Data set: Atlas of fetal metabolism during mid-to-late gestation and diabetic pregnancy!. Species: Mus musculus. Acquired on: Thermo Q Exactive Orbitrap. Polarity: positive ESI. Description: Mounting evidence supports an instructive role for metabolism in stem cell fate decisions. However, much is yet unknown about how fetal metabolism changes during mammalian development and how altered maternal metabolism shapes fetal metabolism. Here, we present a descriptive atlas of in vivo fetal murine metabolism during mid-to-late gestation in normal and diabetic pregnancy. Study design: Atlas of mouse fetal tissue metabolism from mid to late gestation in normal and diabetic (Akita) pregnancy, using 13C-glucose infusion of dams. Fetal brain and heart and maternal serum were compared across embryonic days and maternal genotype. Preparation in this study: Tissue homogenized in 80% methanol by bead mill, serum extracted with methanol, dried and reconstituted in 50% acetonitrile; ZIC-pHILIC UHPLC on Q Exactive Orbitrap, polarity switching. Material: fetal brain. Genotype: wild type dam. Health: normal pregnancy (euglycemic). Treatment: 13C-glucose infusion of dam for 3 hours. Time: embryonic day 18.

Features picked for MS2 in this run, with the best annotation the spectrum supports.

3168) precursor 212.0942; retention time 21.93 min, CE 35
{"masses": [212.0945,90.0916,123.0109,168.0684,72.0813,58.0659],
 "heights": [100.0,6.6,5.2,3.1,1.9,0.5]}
The ion is C7H18NO4S+.
Peaks: 58.0659: C3H8N+ (loss of C4H10O4S) | 72.0813: C4H10N+ (loss of C3H8O4S) | 90.0916: C4H12NO+ (loss of C3H6O3S) | 123.0109: C3H7O3S+ (loss of C4H11NO) | 168.0684: C5H14NO3S+ (loss of C2H4O) | 212.0945: C7H18NO4S+ (precursor)

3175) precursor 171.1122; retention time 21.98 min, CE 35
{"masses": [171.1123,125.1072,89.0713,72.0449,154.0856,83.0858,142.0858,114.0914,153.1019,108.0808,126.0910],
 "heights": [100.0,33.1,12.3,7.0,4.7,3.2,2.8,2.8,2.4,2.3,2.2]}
The ion is C8H15N2O2+.
Peaks: 72.0449: C3H6NO+ (loss of C5H9NO) | 83.0858: C6H11+ (loss of C2H4N2O2) | 89.0713: C3H9N2O+ (loss of C5H6O) | 108.0808: C7H10N+ (loss of CH5NO2) | 114.0914: C6H12NO+ (loss of C2H3NO) | 125.1072: C7H13N2+ (loss of CH2O2) | 126.0910: C7H12NO+ (loss of CH3NO) | 142.0858: C7H12NO2+ (loss of CH3N) | 153.1019: C8H13N2O+ (loss of H2O) | 154.0856: C8H12NO2+ (loss of NH3) | 171.1123: C8H15N2O2+ (precursor)
Structure candidates for C8H14N2O2 [M+H]+, most likely first: 1,5-diazecane-2,6-dione, O=C1CCCCNC(=O)CCN1 0.10 | other 0.90

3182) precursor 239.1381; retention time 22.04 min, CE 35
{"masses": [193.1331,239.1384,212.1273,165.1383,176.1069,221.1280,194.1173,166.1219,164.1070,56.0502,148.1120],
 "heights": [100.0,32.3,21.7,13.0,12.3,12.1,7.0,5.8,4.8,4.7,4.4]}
The ion is C12H19N2O3+. Class: Carboxylic acids and derivatives.
Peaks: 56.0502: C3H6N+ (loss of C9H13NO3) | 148.1120: C10H14N+ (loss of C2H5NO3) | 164.1070: C10H14NO+ (loss of C2H5NO2) | 165.1383: C10H17N2+ (loss of C2H2O3) | 166.1219: C10H16NO+ (loss of C2H3NO2) | 176.1069: C11H14NO+ (loss of CH5NO2) | 193.1331: C11H17N2O+ (loss of CH2O2) | 194.1173: C11H16NO2+ (loss of CH3NO) | 212.1273: C11H18NO3+ (loss of HCN) | 221.1280: C12H17N2O2+ (loss of H2O) | 239.1384: C12H19N2O3+ (precursor)
Structure candidates for C12H18N2O3 [M+H]+, most likely first: O=C(O)C1C2CNCC(C2)C2CCCC(=O)N21 0.04 | 2-amino-6-(2-formyl-5-methylpyrrol-1-yl)hexanoic acid, Cc1ccc(C=O)n1CCCCC(N)C(=O)O (in silico) 0.04 | O=C(O)C1CC2(CN1)CC1(CCCC1)NC2=O 0.03 | other 0.89

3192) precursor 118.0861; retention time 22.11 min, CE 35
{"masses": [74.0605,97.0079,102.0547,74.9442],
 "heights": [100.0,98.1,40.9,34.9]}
The ion is C5H12NO2+.
Peaks: 74.0605: C3H8NO+ (loss of C2H4O) | 102.0547: C4H8NO2+ (loss of CH4)

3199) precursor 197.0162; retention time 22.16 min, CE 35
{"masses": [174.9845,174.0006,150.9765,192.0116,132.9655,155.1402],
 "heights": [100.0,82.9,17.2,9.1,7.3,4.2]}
Unknown.

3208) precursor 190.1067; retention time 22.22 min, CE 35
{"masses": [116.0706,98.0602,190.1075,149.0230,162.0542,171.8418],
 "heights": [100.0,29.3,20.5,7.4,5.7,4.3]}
The ion is C8H16NO4+.
Peaks: 98.0602: C5H8NO+ (loss of C3H8O3) | 116.0706: C5H10NO2+ (loss of C3H6O2) | 190.1075: C8H16NO4+ (precursor)

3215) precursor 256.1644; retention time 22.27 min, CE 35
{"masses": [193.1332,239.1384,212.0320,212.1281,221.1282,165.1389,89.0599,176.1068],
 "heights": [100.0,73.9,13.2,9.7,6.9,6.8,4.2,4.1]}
C12H22N3O3+; most likely C12H18N2O3 as [M+NH4]+. No structure assigned.
Peaks: 165.1389: C10H17N2+ (loss of C2H5NO3) | 176.1068: C11H14NO+ (loss of CH8N2O2) | 193.1332: C11H17N2O+ (loss of CH5NO2) | 212.1281: C11H18NO3+ (loss of CH4N2) | 221.1282: C12H17N2O2+ (loss of H2O + NH3) | 239.1384: C12H19N2O3+ (loss of NH3)

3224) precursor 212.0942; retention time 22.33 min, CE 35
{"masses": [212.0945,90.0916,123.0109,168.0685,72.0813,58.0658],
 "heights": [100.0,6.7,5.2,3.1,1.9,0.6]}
The ion is C7H18NO4S+. Class: Organic sulfonic acids and derivatives.
Peaks: 58.0658: C3H8N+ (loss of C4H10O4S) | 72.0813: C4H10N+ (loss of C3H8O4S) | 90.0916: C4H12NO+ (loss of C3H6O3S) | 123.0109: C3H7O3S+ (loss of C4H11NO) | 168.0685: C5H14NO3S+ (loss of C2H4O) | 212.0945: C7H18NO4S+ (precursor)
